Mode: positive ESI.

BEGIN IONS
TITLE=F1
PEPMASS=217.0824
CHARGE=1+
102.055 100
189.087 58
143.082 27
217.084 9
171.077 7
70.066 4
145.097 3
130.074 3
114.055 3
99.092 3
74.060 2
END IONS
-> Ion C8H13N2O5+, likely [M+H]+ of C8H12N2O5; structure open. Class: Carboxylic acids and derivatives. Estimated probability 0.86. Observed at 131 s.
Possible structures (probability): 2-[4-(carboxymethyl)-3-oxopiperazin-1-yl]acetic acid, O=C(O)CN1CCN(CC(=O)O)C(=O)C1 as [M+H]+: 0.22 | Ethylenediaminetriacetic acid, O=C(O)CNCCN(CC(=O)O)CC(=O)O as [M+H-H2O]+: 0.11 | something else: 0.67
Peak formulas, by exact mass: 102.055 = C4H8NO2+ loss of C4H5NO3 | 143.082 = C6H11N2O2+ loss of C2H2O3 | 171.077 = C7H11N2O3+ loss of CH2O2 | 189.087 = C7H13N2O4+ loss of CO | 217.084 = C8H13N2O5+ (precursor)

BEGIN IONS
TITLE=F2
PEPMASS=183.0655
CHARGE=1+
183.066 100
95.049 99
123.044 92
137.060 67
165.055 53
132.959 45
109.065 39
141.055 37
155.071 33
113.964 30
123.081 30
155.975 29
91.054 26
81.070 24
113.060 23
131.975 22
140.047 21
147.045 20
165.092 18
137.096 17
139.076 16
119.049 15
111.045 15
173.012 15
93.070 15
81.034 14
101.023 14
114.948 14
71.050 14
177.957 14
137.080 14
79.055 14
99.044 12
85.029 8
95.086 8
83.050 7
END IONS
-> The ion is C9H11O4+. Estimated probability 0.99. Observed at 143 s.
Peak formulas, by exact mass: 71.050 = C4H7O+ loss of C5H4O3 | 79.055 = C6H7+ loss of C3H4O4 | 81.034 = C5H5O+ loss of C4H6O3 | 81.070 = C6H9+ loss of C3H2O4 | 83.050 = C5H7O+ loss of C4H4O3 | 85.029 = C4H5O2+ loss of C5H6O2 | 91.054 = C7H7+ loss of C2H4O4 | 93.070 = C7H9+ loss of C2H2O4 | 95.049 = C6H7O+ loss of C3H4O3 | 95.086 = C7H11+ loss of C2O4 | 99.044 = C5H7O2+ loss of C4H4O2 | 101.023 = C4H5O3+ loss of C5H6O | 109.065 = C7H9O+ loss of C2H2O3 | 111.045 = C6H7O2+ loss of C3H4O2 | 113.060 = C6H9O2+ loss of C3H2O2 | 119.049 = C8H7O+ loss of CH2O2 + H2O | 123.044 = C7H7O2+ loss of C2H4O2 | 137.060 = C8H9O2+ loss of CH2O2 | 139.076 = C8H11O2+ loss of CO2 | 140.047 = C7H8O3+• | 141.055 = C7H9O3+ loss of C2H2O | 147.045 = C9H7O2+ loss of 2 H2O | 155.071 = C8H11O3+ loss of CO | 165.055 = C9H9O3+ loss of H2O | 183.066 = C9H11O4+ (precursor)

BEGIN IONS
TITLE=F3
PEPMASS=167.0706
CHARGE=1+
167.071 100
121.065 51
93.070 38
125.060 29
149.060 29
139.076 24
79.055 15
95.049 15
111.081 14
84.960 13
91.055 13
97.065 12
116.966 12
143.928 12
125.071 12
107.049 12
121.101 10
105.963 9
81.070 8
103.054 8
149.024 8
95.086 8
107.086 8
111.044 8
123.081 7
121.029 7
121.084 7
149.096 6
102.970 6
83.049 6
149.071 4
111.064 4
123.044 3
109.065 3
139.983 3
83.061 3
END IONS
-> The ion is C9H11O3+. Estimated probability 1.00. Observed at 148 s.
Peak formulas, by exact mass: 79.055 = C6H7+ loss of C3H4O3 | 81.070 = C6H9+ loss of C3H2O3 | 83.049 = C5H7O+ loss of C4H4O2 | 91.055 = C7H7+ loss of C2H4O3 | 93.070 = C7H9+ loss of C2H2O3 | 95.049 = C6H7O+ loss of C3H4O2 | 95.086 = C7H11+ loss of C2O3 | 97.065 = C6H9O+ loss of C3H2O2 | 103.054 = C8H7+ loss of CH2O2 + H2O | 107.049 = C7H7O+ loss of C2H4O2 | 109.065 = C7H9O+ loss of C2H2O2 | 111.044 = C6H7O2+ loss of C3H4O | 111.081 = C7H11O+ loss of C2O2 | 121.029 = C7H5O2+ loss of C2H6O | 121.065 = C8H9O+ loss of CH2O2 | 123.044 = C7H7O2+ loss of C2H4O | 123.081 = C8H11O+ loss of CO2 | 125.060 = C7H9O2+ loss of C2H2O | 139.076 = C8H11O2+ loss of CO | 149.060 = C9H9O2+ loss of H2O | 167.071 = C9H11O3+ (precursor)

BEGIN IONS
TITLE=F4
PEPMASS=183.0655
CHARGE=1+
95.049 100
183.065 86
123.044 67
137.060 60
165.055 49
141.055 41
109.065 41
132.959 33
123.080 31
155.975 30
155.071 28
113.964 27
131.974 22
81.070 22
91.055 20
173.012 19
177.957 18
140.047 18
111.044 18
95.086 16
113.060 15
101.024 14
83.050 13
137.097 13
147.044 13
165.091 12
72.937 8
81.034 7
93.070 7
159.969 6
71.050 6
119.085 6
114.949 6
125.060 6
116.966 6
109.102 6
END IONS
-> The ion is C9H11O4+. Estimated probability 0.99. Observed at 166 s.
Peak formulas, by exact mass: 71.050 = C4H7O+ loss of C5H4O3 | 81.034 = C5H5O+ loss of C4H6O3 | 81.070 = C6H9+ loss of C3H2O4 | 83.050 = C5H7O+ loss of C4H4O3 | 91.055 = C7H7+ loss of C2H4O4 | 93.070 = C7H9+ loss of C2H2O4 | 95.049 = C6H7O+ loss of C3H4O3 | 95.086 = C7H11+ loss of C2O4 | 101.024 = C4H5O3+ loss of C5H6O | 109.065 = C7H9O+ loss of C2H2O3 | 111.044 = C6H7O2+ loss of C3H4O2 | 113.060 = C6H9O2+ loss of C3H2O2 | 123.044 = C7H7O2+ loss of C2H4O2 | 125.060 = C7H9O2+ loss of C2H2O2 | 137.060 = C8H9O2+ loss of CH2O2 | 140.047 = C7H8O3+• | 141.055 = C7H9O3+ loss of C2H2O | 147.044 = C9H7O2+ loss of 2 H2O | 155.071 = C8H11O3+ loss of CO | 165.055 = C9H9O3+ loss of H2O | 183.065 = C9H11O4+ (precursor)

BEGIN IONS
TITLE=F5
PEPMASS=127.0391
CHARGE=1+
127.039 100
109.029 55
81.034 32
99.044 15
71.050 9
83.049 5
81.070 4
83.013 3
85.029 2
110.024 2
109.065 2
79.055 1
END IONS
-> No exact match. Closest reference: 3,4-dihydroxyphenylglycol, OCC(O)c1ccc(O)c(O)c1 ([M+H-H2O]+ 153.0546), shifted by -26.0157 (-C2H2). That gives C6H7O3+. Treat the relationship as a lead only. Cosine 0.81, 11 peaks. Observed at 182 s.
Peak formulas, by exact mass: 71.050 = C4H7O+ loss of C2O2 | 81.034 = C5H5O+ loss of CH2O2 | 83.013 = C4H3O2+ loss of C2H4O | 83.049 = C5H7O+ loss of CO2 | 85.029 = C4H5O2+ loss of C2H2O | 99.044 = C5H7O2+ loss of CO | 109.029 = C6H5O2+ loss of H2O | 127.039 = C6H7O3+ (precursor)

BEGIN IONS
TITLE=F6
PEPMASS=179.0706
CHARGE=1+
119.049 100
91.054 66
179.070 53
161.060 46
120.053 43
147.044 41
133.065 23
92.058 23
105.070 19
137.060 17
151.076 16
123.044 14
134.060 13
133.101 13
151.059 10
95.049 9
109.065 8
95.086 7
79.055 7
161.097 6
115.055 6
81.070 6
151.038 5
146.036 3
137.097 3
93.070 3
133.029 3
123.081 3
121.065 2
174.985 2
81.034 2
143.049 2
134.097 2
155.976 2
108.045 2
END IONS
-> Ion C10H11O3+, likely [M+H]+ of C10H10O3; structure open. Estimated probability 0.97. Observed at 207 s.
Possible structures for C10H10O3 [M+H]+ (probability): Coniferyl aldehyde, COc1cc(C=CC=O)ccc1O: 0.11 | something else: 0.89
Peak formulas, by exact mass: 79.055 = C6H7+ loss of C4H4O3 | 81.070 = C6H9+ loss of C4H2O3 | 91.054 = C7H7+ loss of C3H4O3 | 95.049 = C6H7O+ loss of C4H4O2 | 95.086 = C7H11+ loss of C3O3 | 105.070 = C8H9+ loss of C2H2O3 | 109.065 = C7H9O+ loss of C3H2O2 | 115.055 = C9H7+ loss of CH2O2 + H2O | 119.049 = C8H7O+ loss of C2H4O2 | 123.044 = C7H7O2+ loss of C3H4O | 133.065 = C9H9O+ loss of CH2O2 | 137.060 = C8H9O2+ loss of C2H2O | 147.044 = C9H7O2+ loss of CH4O | 151.038 = C8H7O3+ loss of C2H4 | 151.076 = C9H11O2+ loss of CO | 161.060 = C10H9O2+ loss of H2O | 179.070 = C10H11O3+ (precursor)

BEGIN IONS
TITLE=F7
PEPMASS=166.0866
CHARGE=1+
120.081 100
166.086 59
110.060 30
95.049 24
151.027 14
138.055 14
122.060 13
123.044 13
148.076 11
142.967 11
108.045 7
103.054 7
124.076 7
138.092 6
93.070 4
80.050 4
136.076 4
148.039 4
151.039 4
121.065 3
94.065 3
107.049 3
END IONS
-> The ion is C9H12NO2+. Estimated probability 0.98. Observed at 228 s.
Peak formulas, by exact mass: 80.050 = C5H6N+ loss of C4H6O2 | 93.070 = C7H9+ loss of C2H3NO2 | 95.049 = C6H7O+ loss of C3H5NO | 103.054 = C8H7+ loss of CH5NO2 | 108.045 = C6H6NO+ loss of C3H6O | 110.060 = C6H8NO+ loss of C3H4O | 120.081 = C8H10N+ loss of CH2O2 | 122.060 = C7H8NO+ loss of C2H4O | 123.044 = C7H7O2+ loss of C2H5N | 124.076 = C7H10NO+ loss of C2H2O | 136.076 = C8H10NO+ loss of CH2O | 138.055 = C7H8NO2+ loss of C2H4 | 138.092 = C8H12NO+ loss of CO | 148.076 = C9H10NO+ loss of H2O | 166.086 = C9H12NO2+ (precursor)

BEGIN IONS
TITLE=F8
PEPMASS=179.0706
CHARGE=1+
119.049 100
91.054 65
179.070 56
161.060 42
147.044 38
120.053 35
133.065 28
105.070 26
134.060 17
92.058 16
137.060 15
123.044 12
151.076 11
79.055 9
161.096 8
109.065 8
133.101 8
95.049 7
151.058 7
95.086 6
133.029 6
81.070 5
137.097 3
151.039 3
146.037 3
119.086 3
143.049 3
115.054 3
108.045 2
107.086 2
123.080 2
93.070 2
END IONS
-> Ion C10H11O3+, likely [M+H]+ of C10H10O3; structure open. Estimated probability 0.97. Observed at 272 s.
Possible structures for C10H10O3 [M+H]+ (probability): Coniferyl aldehyde, COc1cc(C=CC=O)ccc1O: 0.11 | something else: 0.89
Peak formulas, by exact mass: 79.055 = C6H7+ loss of C4H4O3 | 81.070 = C6H9+ loss of C4H2O3 | 91.054 = C7H7+ loss of C3H4O3 | 95.049 = C6H7O+ loss of C4H4O2 | 95.086 = C7H11+ loss of C3O3 | 105.070 = C8H9+ loss of C2H2O3 | 109.065 = C7H9O+ loss of C3H2O2 | 119.049 = C8H7O+ loss of C2H4O2 | 123.044 = C7H7O2+ loss of C3H4O | 133.029 = C8H5O2+ loss of C2H6O | 133.065 = C9H9O+ loss of CH2O2 | 137.060 = C8H9O2+ loss of C2H2O | 147.044 = C9H7O2+ loss of CH4O | 151.076 = C9H11O2+ loss of CO | 161.060 = C10H9O2+ loss of H2O | 179.070 = C10H11O3+ (precursor)

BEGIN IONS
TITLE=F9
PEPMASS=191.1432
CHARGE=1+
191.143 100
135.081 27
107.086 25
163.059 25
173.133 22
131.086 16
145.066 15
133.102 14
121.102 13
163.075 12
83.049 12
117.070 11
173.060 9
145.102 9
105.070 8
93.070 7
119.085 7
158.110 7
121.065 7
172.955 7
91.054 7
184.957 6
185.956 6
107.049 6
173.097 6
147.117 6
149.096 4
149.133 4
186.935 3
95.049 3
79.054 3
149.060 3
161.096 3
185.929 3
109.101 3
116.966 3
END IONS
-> The ion is C13H19O+. Estimated probability 0.99. Observed at 290 s.
Peak formulas, by exact mass: 79.054 = C6H7+ loss of C7H12O | 83.049 = C5H7O+ loss of C8H12 | 91.054 = C7H7+ loss of C6H12O | 93.070 = C7H9+ loss of C6H10O | 95.049 = C6H7O+ loss of C7H12 | 105.070 = C8H9+ loss of C5H10O | 107.049 = C7H7O+ loss of C6H12 | 107.086 = C8H11+ loss of C5H8O | 109.101 = C8H13+ loss of C5H6O | 117.070 = C9H9+ loss of C4H10O | 119.085 = C9H11+ loss of C4H8O | 121.065 = C8H9O+ loss of C5H10 | 121.102 = C9H13+ loss of C4H6O | 131.086 = C10H11+ loss of C3H8O | 133.102 = C10H13+ loss of C3H6O | 135.081 = C9H11O+ loss of C4H8 | 145.102 = C11H13+ loss of C2H6O | 147.117 = C11H15+ loss of C2H4O | 149.096 = C10H13O+ loss of C3H6 | 149.133 = C11H17+ loss of C2H2O | 158.110 = C12H14+• | 161.096 = C11H13O+ loss of C2H6 | 173.133 = C13H17+ loss of H2O | 191.143 = C13H19O+ (precursor)

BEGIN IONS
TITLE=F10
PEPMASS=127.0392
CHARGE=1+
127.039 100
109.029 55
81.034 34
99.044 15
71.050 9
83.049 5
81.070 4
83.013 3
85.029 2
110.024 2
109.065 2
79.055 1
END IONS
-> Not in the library, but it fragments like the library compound (Cc1cc(O)c(C)o1) offset by +13.9793 = +O -H2. Ion C6H7O3+, neutral C6H6O3. Likely change: CH2 oxidized to a carbonyl. The scaffold is a hypothesis. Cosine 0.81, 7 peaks. Observed at 314 s.
Peak formulas, by exact mass: 71.050 = C4H7O+ loss of C2O2 | 81.034 = C5H5O+ loss of CH2O2 | 83.013 = C4H3O2+ loss of C2H4O | 85.029 = C4H5O2+ loss of C2H2O | 99.044 = C5H7O2+ loss of CO | 109.029 = C6H5O2+ loss of H2O | 127.039 = C6H7O3+ (precursor)

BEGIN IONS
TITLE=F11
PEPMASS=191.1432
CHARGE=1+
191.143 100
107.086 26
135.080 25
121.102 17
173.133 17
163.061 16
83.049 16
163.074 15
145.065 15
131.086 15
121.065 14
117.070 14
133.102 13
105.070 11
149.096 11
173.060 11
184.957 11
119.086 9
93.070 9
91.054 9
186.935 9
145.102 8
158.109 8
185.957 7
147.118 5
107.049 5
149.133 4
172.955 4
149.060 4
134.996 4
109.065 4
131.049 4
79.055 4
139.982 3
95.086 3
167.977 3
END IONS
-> The ion is C13H19O+. Estimated probability 1.00. Observed at 317 s.
Peak formulas, by exact mass: 79.055 = C6H7+ loss of C7H12O | 83.049 = C5H7O+ loss of C8H12 | 91.054 = C7H7+ loss of C6H12O | 93.070 = C7H9+ loss of C6H10O | 95.086 = C7H11+ loss of C6H8O | 105.070 = C8H9+ loss of C5H10O | 107.049 = C7H7O+ loss of C6H12 | 107.086 = C8H11+ loss of C5H8O | 109.065 = C7H9O+ loss of C6H10 | 117.070 = C9H9+ loss of C4H10O | 119.086 = C9H11+ loss of C4H8O | 121.065 = C8H9O+ loss of C5H10 | 121.102 = C9H13+ loss of C4H6O | 131.086 = C10H11+ loss of C3H8O | 133.102 = C10H13+ loss of C3H6O | 135.080 = C9H11O+ loss of C4H8 | 145.102 = C11H13+ loss of C2H6O | 147.118 = C11H15+ loss of C2H4O | 149.096 = C10H13O+ loss of C3H6 | 149.133 = C11H17+ loss of C2H2O | 158.109 = C12H14+• | 173.133 = C13H17+ loss of H2O | 191.143 = C13H19O+ (precursor)

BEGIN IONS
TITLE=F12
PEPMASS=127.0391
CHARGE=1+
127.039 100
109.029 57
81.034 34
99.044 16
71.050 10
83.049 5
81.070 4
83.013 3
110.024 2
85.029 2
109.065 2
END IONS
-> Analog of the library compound (Cc1cc(O)c(C)o1); mass difference +13.9793, +O -H2. Likely C6H6O3, observed as [M+H]+. Probably CH2 oxidized to a carbonyl; the site is not known. Treat the relationship as a lead only. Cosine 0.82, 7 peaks. Observed at 361 s.
Peak formulas, by exact mass: 71.050 = C4H7O+ loss of C2O2 | 81.034 = C5H5O+ loss of CH2O2 | 83.013 = C4H3O2+ loss of C2H4O | 85.029 = C4H5O2+ loss of C2H2O | 99.044 = C5H7O2+ loss of CO | 109.029 = C6H5O2+ loss of H2O | 127.039 = C6H7O3+ (precursor)

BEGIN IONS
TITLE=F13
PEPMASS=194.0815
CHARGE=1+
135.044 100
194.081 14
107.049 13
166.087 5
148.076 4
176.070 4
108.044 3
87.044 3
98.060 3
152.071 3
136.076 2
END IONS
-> The ion is C10H12NO3+. Estimated probability 0.99. Observed at 404 s.
Peak formulas, by exact mass: 107.049 = C7H7O+ loss of C3H5NO2 | 135.044 = C8H7O2+ loss of C2H5NO | 148.076 = C9H10NO+ loss of CH2O2 | 166.087 = C9H12NO2+ loss of CO | 194.081 = C10H12NO3+ (precursor)

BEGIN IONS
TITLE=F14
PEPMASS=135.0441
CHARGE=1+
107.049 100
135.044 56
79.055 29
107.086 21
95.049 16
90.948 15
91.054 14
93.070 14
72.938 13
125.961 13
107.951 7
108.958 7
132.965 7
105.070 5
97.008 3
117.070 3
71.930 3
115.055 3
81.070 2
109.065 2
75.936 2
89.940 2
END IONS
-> The ion is C8H7O2+. Estimated probability 1.00. Observed at 430 s.
Possible structures (probability): Mandelic acid, O=C(O)C(O)c1ccccc1 as [M+H-H2O]+: 0.09 | Phenoxyacetic acid, O=C(O)COc1ccccc1 as [M+H-H2O]+: 0.05 | 4-hydroxyphenylacetic acid, O=C(O)Cc1ccc(O)cc1 as [M+H-H2O]+: 0.04 | 2-Coumaranone, O=C1Cc2ccccc2O1 as [M+H]+: 0.04 | 3-Hydroxyphenylacetic acid, O=C(O)Cc1cccc(O)c1 as [M+H-H2O]+: 0.03 | something else: 0.75
Peak formulas, by exact mass: 79.055 = C6H7+ loss of C2O2 | 91.054 = C7H7+ loss of CO2 | 107.049 = C7H7O+ loss of CO | 135.044 = C8H7O2+ (precursor)

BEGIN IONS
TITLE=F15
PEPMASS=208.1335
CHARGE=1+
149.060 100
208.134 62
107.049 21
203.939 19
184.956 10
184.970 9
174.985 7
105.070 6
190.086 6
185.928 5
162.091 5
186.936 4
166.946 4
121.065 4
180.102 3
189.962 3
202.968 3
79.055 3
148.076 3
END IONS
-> The ion is C12H18NO2+. Estimated probability 0.99. Observed at 437 s.
Possible structures (probability): C[N+](C)(C)Cc1ccc(CC(=O)O)cc1 as [M]+ (in silico): 0.10 | Phenylalanine betaine, C[N+](C)(C)C(Cc1ccccc1)C(=O)[O-] as [M]+: 0.05 | something else: 0.85
Peak formulas, by exact mass: 105.070 = C8H9+ loss of C4H9NO2 | 107.049 = C7H7O+ loss of C5H11NO | 149.060 = C9H9O2+ loss of C3H9N | 162.091 = C10H12NO+ loss of C2H6O | 208.134 = C12H18NO2+ (precursor)

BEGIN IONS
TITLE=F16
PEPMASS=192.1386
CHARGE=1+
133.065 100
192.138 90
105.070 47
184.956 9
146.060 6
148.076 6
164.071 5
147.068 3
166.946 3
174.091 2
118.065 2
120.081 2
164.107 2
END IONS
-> The ion is C12H18NO+. Estimated probability 1.00. Observed at 439 s.
Possible structures for C12H18NO [M]+ (probability): (4-acetylphenyl)methyl-trimethylazanium, CC(=O)c1ccc(C[N+](C)(C)C)cc1: 0.45 | something else: 0.55
Peak formulas, by exact mass: 105.070 = C8H9+ loss of C4H9NO | 133.065 = C9H9O+ loss of C3H9N | 148.076 = C9H10NO+ loss of C3H8 | 192.138 = C12H18NO+ (precursor)

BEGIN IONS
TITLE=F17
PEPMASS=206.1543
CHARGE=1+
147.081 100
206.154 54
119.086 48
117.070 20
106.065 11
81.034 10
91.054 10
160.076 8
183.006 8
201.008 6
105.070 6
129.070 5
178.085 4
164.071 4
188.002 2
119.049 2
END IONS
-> The ion is C13H20NO+. Estimated probability 0.99. Observed at 464 s.
Peak formulas, by exact mass: 81.034 = C5H5O+ loss of C8H15N | 91.054 = C7H7+ loss of C6H13NO | 105.070 = C8H9+ loss of C5H11NO | 106.065 = C7H8N+ loss of C6H12O | 117.070 = C9H9+ loss of C4H11NO | 119.086 = C9H11+ loss of C4H9NO | 129.070 = C10H9+ loss of C3H11NO | 147.081 = C10H11O+ loss of C3H9N | 206.154 = C13H20NO+ (precursor)

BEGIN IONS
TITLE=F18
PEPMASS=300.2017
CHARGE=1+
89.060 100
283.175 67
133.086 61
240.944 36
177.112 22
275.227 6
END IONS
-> C12H26O7, seen as [M+NH4]+; assigned to Hexaethylene glycol, OCCOCCOCCOCCOCCOCCO. Estimated probability 0.92. Observed at 473 s.
Possible structures for C12H26O7 [M+NH4]+ (probability): Hexaethylene glycol, OCCOCCOCCOCCOCCOCCO: 0.92 | something else: 0.08
Peak formulas, by exact mass: 89.060 = C4H9O2+ (*CCOCCO) | 133.086 = C6H13O3+ (*CCOCCOCCO) | 283.175 = C12H27O7+ loss of NH3

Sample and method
Instrument: Q Exactive
Study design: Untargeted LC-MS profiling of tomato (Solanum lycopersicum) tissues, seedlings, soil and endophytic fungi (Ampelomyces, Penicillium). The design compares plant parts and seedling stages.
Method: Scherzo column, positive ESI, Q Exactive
Run type: blank
Title: Tomato Endophyte Positive Mode
